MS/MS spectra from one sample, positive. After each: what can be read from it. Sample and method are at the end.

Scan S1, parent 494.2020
149.060 ... 17 <C9H9O2+>
163.039 ... 9 <C9H7O3+>
177.055 ... 23 <C10H9O3+>
181.086 ... 15 <C10H13O3+>
182.094 ... 9
192.078 ... 11 <C11H12O3+•>
195.065 ... 8 <C10H11O4+>
209.081 ... 25 <C11H13O4+>
210.089 ... 12 <C11H14O4+•>
223.060 ... 100 <C11H11O5+>
-> C24H32NO10+; most likely C24H28O10 as [M+NH4]+. No structure assigned. (p = 0.99). tR 8.7 min.
Chance of each structure for C24H28O10 [M+NH4]+: COc1cc(C(=O)C(COC(C)=O)Oc2c(OC)cc(C)cc2OC)cc(OC)c1OC(C)=O (8%); COc1cc(C(OC(C)=O)C(C)Oc2c(OC)cc(C=CC(=O)O)cc2OC)cc(OC)c1O (in silico) (4%); none of these (88%)

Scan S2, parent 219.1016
129.069 ... 40 <C10H9+ (loss of C3H6O3)>
131.085 ... 28 <C10H11+ (loss of C3H4O3)>
141.069 ... 36 <C11H9+ (loss of C2H6O3)>
157.064 ... 16 <C11H9O+ (loss of C2H6O2)>
158.072 ... 27 <C11H10O+•>
169.065 ... 11 <C12H9O+ (loss of CH6O2)>
174.067 ... 100 <C11H10O2+•>
186.067 ... 26 <C12H10O2+•>
189.091 ... 36 <C12H13O2+ (loss of CH2O)>
201.090 ... 12 <C13H13O2+ (loss of H2O)>
-> The ion is C13H15O3+. (p = 1.00). tR 8.8 min.

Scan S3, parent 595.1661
121.028 ... 55 <C7H5O2+>
151.039 ... 100 <C8H7O3+>
169.049 ... 8 <C8H9O4+>
193.085 ... 11 <C11H13O3+>
265.070 ... 17 <C13H13O6+>
271.060 ... 24 <C15H11O5+>
283.059 ... 8 <C16H11O5+>
295.081 ... 10 <C14H15O7+>
313.071 ... 19 <C17H13O6+>
337.070 ... 7 <C19H13O6+>
-> The ion is C27H31O15+. (p = 0.98). tR 8.9 min.

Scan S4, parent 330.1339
120.044 ... 100 <C7H6NO+>
133.064 ... 11 <C9H9O+>
148.075 ... 18 <C9H10NO+>
153.054 ... 19 <C8H9O3+>
164.070 ... 45 <C9H10NO2+>
190.086 ... 9 <C11H12NO2+>
212.092 ... 19 <C10H14NO4+>
269.081 ... 53 <C16H13O4+ (loss of C2H7NO)>
271.096 ... 11 <C16H15O4+ (loss of C2H5NO)>
330.134 ... 20 <C18H20NO5+ precursor>
-> C18H20NO5+; most likely C18H19NO5 as [M+H]+. No structure assigned. (p = 0.95). tR 8.9 min.

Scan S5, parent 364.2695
81.069 ... 34 <C6H9+>
84.044 ... 62 <C4H6NO+>
95.085 ... 52 <C7H11+>
109.101 ... 52 <C8H13+>
121.101 ... 40 <C9H13+>
135.116 ... 35 <C10H15+>
246.221 ... 31 <C17H28N+>
264.232 ... 49 <C17H30NO+>
274.216 ... 86 <C18H28NO+ (loss of H10O5)>
292.227 ... 100 <C18H30NO2+ (loss of H8O4)>
-> C18H38NO6+; most likely C18H37NO6 as [M+H]+. No structure assigned. (p = 0.98). tR 8.9 min.
Chance of each structure for C18H37NO6 [M+H]+: OCCCC(O)CCCCCCCCC(O)C1NC(CO)C(O)C1O (23%); OCCCCC(O)CCCCCCCC(O)C1NC(CO)C(O)C1O (in silico) (6%); OCCCC(O)C(O)CCCCCCCCC1NC(CO)C(O)C1O (4%); none of these (67%)

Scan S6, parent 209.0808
91.054 ... 65 <C7H7+>
93.069 ... 21 <C7H9+>
95.049 ... 52 <C6H7O+>
103.054 ... 40 <C8H7+>
106.041 ... 95 <C7H6O+•>
121.064 ... 100 <C8H9O+ (loss of C3H4O3)>
134.036 ... 26 <C8H6O2+•>
137.059 ... 28 <C8H9O2+ (loss of C3H4O2)>
148.051 ... 17 <C9H8O2+•>
149.059 ... 54 <C9H9O2+ (loss of C2H4O2)>
-> The ion is C11H13O4+. (p = 1.00). tR 8.9 min.

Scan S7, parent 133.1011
91.054 ... 37 <C7H7+ (loss of C3H6)>
95.049 ... 20
103.054 ... 18 <C8H7+ (loss of C2H6)>
105.069 ... 100 <C8H9+ (loss of C2H4)>
115.054 ... 19
117.069 ... 24 <C9H9+ (loss of CH4)>
118.041 ... 8
118.077 ... 25 <C9H10+•>
131.085 ... 10
133.101 ... 57 <C10H13+ precursor>
-> The ion is C10H13+. (p = 1.00). tR 8.9 min.

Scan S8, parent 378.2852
86.060 ... 45 <C4H8NO+>
98.060 ... 44 <C5H8NO+>
100.076 ... 21 <C5H10NO+>
240.232 ... 14 <C15H30NO+>
278.248 ... 35 <C18H32NO+>
288.232 ... 35 <C19H30NO+ (loss of H10O5)>
296.258 ... 19 <C18H34NO2+ (loss of CH6O4)>
306.243 ... 100 <C19H32NO2+ (loss of H8O4)>
324.253 ... 48 <C19H34NO3+ (loss of 3 H2O)>
342.264 ... 30 <C19H36NO4+ (loss of 2 H2O)>
-> The ion is C19H40NO6+. (p = 0.99). tR 8.9 min.

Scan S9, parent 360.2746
86.060 ... 65 <C4H8NO+>
98.060 ... 51 <C5H8NO+>
100.075 ... 22 <C5H10NO+>
167.034 ... 37
222.222 ... 21
278.248 ... 42 <C18H32NO+ (loss of CH6O4)>
288.232 ... 41 <C19H30NO+ (loss of H8O4)>
306.243 ... 100 <C19H32NO2+ (loss of 3 H2O)>
324.254 ... 43
342.263 ... 23 <C19H36NO4+ (loss of H2O)>
-> The ion is C19H38NO5+. (p = 1.00). tR 8.9 min.

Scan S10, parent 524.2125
93.033 ... 7 <C6H5O+>
106.040 ... 5
121.064 ... 11 <C8H9O+>
125.059 ... 9 <C7H9O2+>
149.059 ... 58 <C9H9O2+>
153.091 ... 22 <C9H13O2+>
177.054 ... 65 <C10H9O3+>
181.086 ... 60 <C10H13O3+>
191.070 ... 5 <C11H11O3+>
209.081 ... 100 <C11H13O4+>
-> The ion is C25H34NO11+. (p = 0.99). tR 9.0 min.

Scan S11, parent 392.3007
86.060 ... 6 <C4H8NO+>
88.075 ... 100 <C4H10NO+>
100.075 ... 4 <C5H10NO+>
338.269 ... 5
356.280 ... 11
374.290 ... 11
392.301 ... 6 <C20H42NO6+ precursor>
-> C20H42NO6+; most likely C20H41NO6 as [M+H]+. No structure assigned. (p = 0.90). tR 9.0 min.

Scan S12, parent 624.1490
130.049 ... 17 <C5H8NO3+>
153.017 ... 13 <C7H5O4+>
165.001 ... 7 <C8H5O2S+>
171.010 ... 7 <C7H7O3S+>
197.026 ... 10 <C9H9O3S+>
223.005 ... 15 <C10H7O4S+>
224.037 ... 8 <C10H10NO3S+>
225.021 ... 6 <C10H9O4S+>
327.064 ... 37
333.043 ... 100 <C16H13O6S+>
-> The ion is C26H30N3O13S+. Class: Carboxylic acids and derivatives. (p = 0.95). tR 9.0 min.

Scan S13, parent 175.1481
91.054 ... 20 <C7H7+ (loss of C6H12)>
105.069 ... 37 <C8H9+ (loss of C5H10)>
115.054 ... 13
117.070 ... 14 <C9H9+ (loss of C4H10)>
119.085 ... 92 <C9H11+ (loss of C4H8)>
133.101 ... 100 <C10H13+ (loss of C3H6)>
145.101 ... 25 <C11H13+ (loss of C2H6)>
147.117 ... 12 <C11H15+ (loss of C2H4)>
160.125 ... 13 <C12H16+•>
175.148 ... 21 <C13H19+ precursor>
-> The ion is C13H19+. (p = 1.00). tR 9.0 min.

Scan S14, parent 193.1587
91.054 ... 100 <C7H7+>
93.070 ... 10 <C7H9+>
95.085 ... 20 <C7H11+ (loss of C6H10O)>
105.069 ... 31 <C8H9+ (loss of C5H12O)>
107.085 ... 26 <C8H11+ (loss of C5H10O)>
109.101 ... 20 <C8H13+ (loss of C5H8O)>
119.085 ... 22 <C9H11+ (loss of C4H10O)>
123.080 ... 16 <C8H11O+ (loss of C5H10)>
133.101 ... 29 <C10H13+ (loss of C3H8O)>
135.116 ... 19 <C10H15+ (loss of C3H6O)>
-> The ion is C13H21O+. (p = 1.00). tR 9.0 min.

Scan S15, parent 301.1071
121.028 ... 12 <C7H5O2+>
135.043 ... 8 <C8H7O2+>
149.060 ... 13 <C9H9O2+>
153.054 ... 24 <C8H9O3+>
165.054 ... 100 <C9H9O3+>
173.161 ... 6
174.965 ... 6
182.119 ... 6
286.048 ... 11
-> C17H17O5+; most likely C17H16O5 as [M+H]+. No structure assigned. (p = 0.95). tR 9.1 min.

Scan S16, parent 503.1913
137.059 ... 100 <C8H9O2+>
161.059 ... 22 <C10H9O2+>
175.075 ... 50 <C11H11O2+>
187.075 ... 21 <C12H11O2+>
199.075 ... 14 <C13H11O2+>
251.107 ... 50 <C17H15O2+>
255.065 ... 26 <C15H11O4+>
279.101 ... 37 <C18H15O3+>
291.101 ... 29 <C19H15O3+>
311.128 ... 28 <C19H19O4+>
-> The ion is C26H31O10+. (p = 1.00). tR 9.1 min.

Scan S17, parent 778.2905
175.039 ... 24 <C10H7O3+>
177.055 ... 8 <C10H9O3+>
207.065 ... 100 <C11H11O4+>
209.080 ... 6 <C11H13O4+>
210.088 ... 7
351.109 ... 9
-> C37H48NO17+; most likely C37H44O17 as [M+NH4]+. No structure assigned. (p = 0.94). tR 9.1 min.

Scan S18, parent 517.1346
255.065 ... 14 <C15H11O4+>
269.081 ... 100 <C16H13O4+>
-> The ion is C25H25O12+. (p = 0.98). tR 9.1 min.
Chance of each structure for C25H24O12 [M+H]+: 6'-Malonyl Ononin, COc1ccc(-c2coc3cc(OC4OC(COC(=O)CC(=O)O)C(O)C(O)C4O)ccc3c2=O)cc1 (13%); Cc1ccc(-c2coc3cc(OC4OC(COC(=O)CC(=O)O)C(O)C(O)C4O)cc(O)c3c2=O)cc1 (11%); 4-Malonyl ononin (NMR), COc1ccc(-c2coc3cc(OC4OC(CO)C(OC(=O)CC(=O)O)C(O)C4O)ccc3c2=O)cc1 (4%); none of these (72%)

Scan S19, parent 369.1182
85.028 ... 21 <C4H5O2+>
91.054 ... 100 <C7H7+>
97.028 ... 5 <C5H5O2+>
113.023 ... 10 <C5H5O3+>
131.034 ... 7 <C5H7O4+>
141.018 ... 21 <C6H5O4+>
175.039 ... 20 <C10H7O3+>
193.086 ... 20 <C11H13O3+>
207.065 ... 18 <C11H11O4+>
-> The ion is C17H21O9+. (p = 0.96). tR 9.1 min.

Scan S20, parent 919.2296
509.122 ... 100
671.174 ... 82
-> Unassigned. tR 9.1 min.

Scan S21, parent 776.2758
121.028 ... 26 <C7H5O2+>
155.070 ... 19 <C8H11O3+>
163.039 ... 18 <C9H7O3+>
177.055 ... 38 <C10H9O3+>
191.070 ... 23 <C11H11O3+>
205.050 ... 100 <C11H9O4+>
206.058 ... 17 <C11H10O4+•>
207.065 ... 31 <C11H11O4+>
223.060 ... 50 <C11H11O5+>
505.136 ... 19 <C27H23NO9+•>
-> C37H46NO17+; most likely C37H42O17 as [M+NH4]+. No structure assigned. (p = 0.93). tR 9.1 min.

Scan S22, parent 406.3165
95.085 ... 5 <C7H11+>
96.074 ... 5
102.091 ... 100 <C5H12NO+>
276.232 ... 8 <C18H30NO+>
352.289 ... 7
370.293 ... 7 <C21H40NO4+ (loss of 2 H2O)>
388.307 ... 7
-> C21H44NO6+; most likely C21H43NO6 as [M+H]+. No structure assigned. Class: Fatty Acyls. (p = 0.85). tR 9.1 min.

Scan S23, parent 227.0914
87.919 ... 6
93.951 ... 6
95.049 ... 14 <C6H7O+>
107.893 ... 6
125.060 ... 7 <C7H9O2+>
135.044 ... 100 <C8H7O2+ (loss of C3H8O3)>
167.070 ... 10 <C9H11O3+ (loss of C2H4O2)>
201.114 ... 6
-> C11H15O5+; most likely C11H14O5 as [M+H]+. No structure assigned. (p = 0.96). tR 9.1 min.

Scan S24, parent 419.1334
131.049 ... 6 <C9H7O+>
139.039 ... 10 <C7H7O3+>
181.050 ... 5
208.072 ... 12 <C11H12O4+•>
257.081 ... 100 <C15H13O4+>
-> C21H23O9+; most likely C21H22O9 as [M+H]+. No structure assigned. (p = 0.83). tR 9.2 min.

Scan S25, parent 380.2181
86.096 ... 14 <C5H12N+>
101.071 ... 19 <C4H9N2O+>
120.080 ... 16 <C8H10N+>
142.123 ... 8 <C8H16NO+>
187.144 ... 100 <C9H19N2O2+>
204.933 ... 6
221.129 ... 9
-> C19H30N3O5+; most likely C19H29N3O5 as [M+H]+. No structure assigned. Class: Polypeptides. (p = 0.96). tR 9.2 min.
Chance of each structure for C19H29N3O5 [M+H]+: Thr-Ile-Phe, CCC(C)C(NC(=O)C(N)C(C)O)C(=O)NC(Cc1ccccc1)C(=O)O (44%); Thr-Leu-Phe, CC(C)CC(NC(=O)C(N)C(C)O)C(=O)NC(Cc1ccccc1)C(=O)O (7%); none of these (49%)

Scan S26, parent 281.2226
81.070 ... 4 <C6H9+>
123.116 ... 59 <C9H15+>
142.086 ... 7 <C7H12NO2+>
180.138 ... 4 <C11H18NO+>
208.133 ... 100 <C12H18NO2+ (loss of C4H11N)>
281.223 ... 13 <C16H29N2O2+ precursor>
-> C16H29N2O2+; most likely C16H28N2O2 as [M+H]+. No structure assigned. (p = 0.97). tR 9.2 min.
Chance of each structure for C16H28N2O2 [M+H]+: CC(C)C1CC(=O)N(C2CC(C)(C)NC(C)(C)C2)C1=O (23%); CCCC1CC(=O)N(C2CC(C)(C)NC(C)(C)C2)C1=O (8%); none of these (69%)

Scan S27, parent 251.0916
129.069 ... 40 <C10H9+>
155.049 ... 13 <C11H7O+ (loss of C2H8O4)>
158.072 ... 14 <C11H10O+•>
172.052 ... 13 <C11H8O2+•>
174.067 ... 100 <C11H10O2+•>
175.075 ... 33 <C11H11O2+ (loss of C2H4O3)>
187.075 ... 78 <C12H11O2+ (loss of CH2O2 + H2O)>
189.091 ... 34 <C12H13O2+ (loss of CH2O3)>
205.049 ... 13 <C11H9O4+ (loss of C2H6O)>
215.070 ... 28 <C13H11O3+ (loss of 2 H2O)>
-> C13H15O5+; most likely C13H14O5 as [M+H]+. No structure assigned. (p = 0.98). tR 9.2 min.

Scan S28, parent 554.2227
174.067 ... 6
175.074 ... 4 <C11H11O2+>
187.075 ... 8 <C12H11O2+>
189.091 ... 27 <C12H13O2+>
203.070 ... 4 <C12H11O3+>
215.070 ... 11 <C13H11O3+>
233.081 ... 100 <C13H13O4+>
-> C26H36NO12+; most likely C26H32O12 as [M+NH4]+. No structure assigned. Class: Lignan glycosides. (p = 0.98). tR 9.2 min.

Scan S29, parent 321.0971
91.054 ... 48 <C7H7+>
117.069 ... 16 <C9H9+>
129.070 ... 8 <C10H9+>
145.064 ... 9 <C10H9O+>
171.080 ... 6 <C12H11O+>
175.075 ... 15 <C11H11O2+>
215.107 ... 100 <C14H15O2+>
216.078 ... 12 <C13H12O3+•>
257.117 ... 10
261.113 ... 10
-> Tentative composition C16H17O7+. (p = 0.52). tR 9.2 min.

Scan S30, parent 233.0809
128.062 ... 15 <C10H8+•>
129.069 ... 54 <C10H9+>
145.064 ... 14 <C10H9O+ (loss of C3H4O3)>
155.049 ... 17 <C11H7O+ (loss of C2H6O3)>
157.064 ... 17 <C11H9O+ (loss of C2H4O3)>
158.072 ... 17 <C11H10O+•>
172.052 ... 24 <C11H8O2+•>
174.067 ... 100 <C11H10O2+•>
175.075 ... 19 <C11H11O2+ (loss of C2H2O2)>
187.075 ... 66 <C12H11O2+ (loss of CH2O2)>
-> The ion is C13H13O4+. Possibly formed in the source. (p = 1.00). tR 9.2 min.

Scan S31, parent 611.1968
85.028 ... 9 <C4H5O2+>
121.028 ... 6 <C7H5O2+>
137.059 ... 7 <C8H9O2+>
153.018 ... 9 <C7H5O4+>
177.054 ... 14 <C10H9O3+>
195.028 ... 16 <C9H7O5+>
219.029 ... 10 <C11H7O5+>
245.044 ... 10 <C13H9O5+>
263.055 ... 23
303.086 ... 100 <C16H15O6+>
-> [M+H]+ of C28H34O15: Neohesperidin, COc1ccc(C2CC(=O)c3c(O)cc(OC4OC(CO)C(O)C(O)C4OC4OC(C)C(O)C(O)C4O)cc3O2)cc1O, or an isomer much like it. Class: Flavonoids. (p = 0.95). tR 9.3 min.
Chance of each structure for C28H34O15 [M+H]+: Hesperidin, COc1ccc(C2CC(=O)c3c(O)cc(OC4OC(COC5OC(C)C(O)C(O)C5O)C(O)C(O)C4O)cc3O2)cc1O (30%); Neohesperidin, COc1ccc(C2CC(=O)c3c(O)cc(OC4OC(CO)C(O)C(O)C4OC4OC(C)C(O)C(O)C4O)cc3O2)cc1O (15%); none of these (55%)

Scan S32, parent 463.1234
313.071 ... 93 <C17H13O6+>
339.087 ... 13
343.081 ... 100
353.102 ... 22
367.082 ... 37
379.081 ... 14 <C21H15O7+ (loss of CH8O4)>
391.081 ... 11
397.092 ... 8 <C21H17O8+ (loss of CH6O3)>
409.092 ... 18
427.102 ... 20
-> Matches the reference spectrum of Isoscoparin. Formula C22H22O11, ion [M+H]+, structure COc1cc(-c2cc(=O)c3c(O)c(C4OC(CO)C(O)C(O)C4O)c(O)cc3o2)ccc1O. The spectrum does not separate it from Swertiajaponin (COc1cc2oc(-c3ccc(O)c(O)c3)cc(=O)c2c(O)c1C1OC(CO)C(O)C(O)C1O). tR 9.3 min.

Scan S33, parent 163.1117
91.054 ... 7 <C7H7+ (loss of C4H8O)>
95.049 ... 8 <C6H7O+ (loss of C5H8)>
103.054 ... 87 <C8H7+ (loss of C3H8O)>
116.966 ... 28
131.049 ... 24
133.064 ... 12 <C9H9O+ (loss of C2H6)>
135.081 ... 11 <C9H11O+ (loss of C2H4)>
147.080 ... 15 <C10H11O+ (loss of CH4)>
148.088 ... 54 <C10H12O+•>
163.111 ... 100 <C11H15O+ precursor>
-> The ion is C11H15O+. (p = 1.00). tR 9.4 min.

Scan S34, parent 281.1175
107.049 ... 34 <C7H7O+>
178.077 ... 14 <C14H10+•>
193.101 ... 19 <C15H13+ (loss of C3H4O3)>
202.078 ... 14 <C16H10+•>
203.085 ... 42 <C16H11+ (loss of C2H6O3)>
206.072 ... 19 <C15H10O+•>
221.096 ... 100 <C16H13O+ (loss of C2H4O2)>
231.081 ... 17 <C17H11O+ (loss of CH6O2)>
249.091 ... 19 <C17H13O2+ (loss of CH4O)>
266.094 ... 13
-> The ion is C18H17O3+. (p = 1.00). tR 9.4 min.

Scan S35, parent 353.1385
167.070 ... 97 <C9H11O3+>
191.070 ... 67 <C11H11O3+>
233.096 ... 56 <C17H13O+>
261.091 ... 99 <C18H13O2+ (loss of C3H8O3)>
278.094 ... 38 <C18H14O3+•>
289.086 ... 100 <C19H13O3+ (loss of C2H8O2)>
290.094 ... 39
293.118 ... 43
306.089 ... 48
321.113 ... 49
-> The ion is C21H21O5+. (p = 1.00). tR 9.4 min.

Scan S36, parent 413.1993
97.064 ... 73 <C6H9O+>
109.064 ... 50 <C7H9O+>
173.132 ... 14 <C13H17+>
201.163 ... 40 <C15H21+>
253.195 ... 22 <C19H25+>
271.206 ... 36 <C19H27O+>
279.211 ... 24
297.221 ... 65
315.232 ... 28 <C21H31O2+ (loss of H2O4S)>
333.242 ... 100 <C21H33O3+ (loss of SO3)>
-> C21H33O6S+; most likely C21H32O6S as [M+H]+. No structure assigned. (p = 0.99). tR 9.4 min.

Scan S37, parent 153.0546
82.041 ... 20
83.049 ... 5 <C5H7O+ (loss of C3H2O2)>
93.033 ... 18 <C6H5O+ (loss of C2H4O2)>
95.049 ... 16 <C6H7O+ (loss of C2H2O2)>
97.029 ... 5 <C5H5O2+ (loss of C3H4O)>
97.065 ... 21 <C6H9O+ (loss of C2O2)>
110.036 ... 34 <C6H6O2+•>
111.044 ... 6 <C6H7O2+ (loss of C2H2O)>
125.059 ... 96 <C7H9O2+ (loss of CO)>
153.055 ... 100 <C8H9O3+ precursor>
-> The ion is C8H9O3+. (p = 1.00). tR 9.4 min.

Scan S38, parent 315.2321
95.085 ... 13 <C7H11+>
97.064 ... 100 <C6H9O+>
107.049 ... 19 <C7H7O+>
109.064 ... 84 <C7H9O+>
123.080 ... 13 <C8H11O+>
145.101 ... 10 <C11H13+>
147.117 ... 13 <C11H15+>
159.116 ... 11 <C12H15+>
173.132 ... 12 <C13H17+>
271.206 ... 11
-> The ion is C21H31O2+. Class: Steroids and steroid derivatives. (p = 1.00). tR 9.4 min.

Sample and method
Species: Sorghum bicolor
Instrument: Orbitrap Fusion
Sample metadata: material: root; strain: accession PI56; method: HSS T3 reversed-phase LC, positive ESI, Orbitrap Fusion
Dataset: Sorghum Root Metabolomics
MassIVE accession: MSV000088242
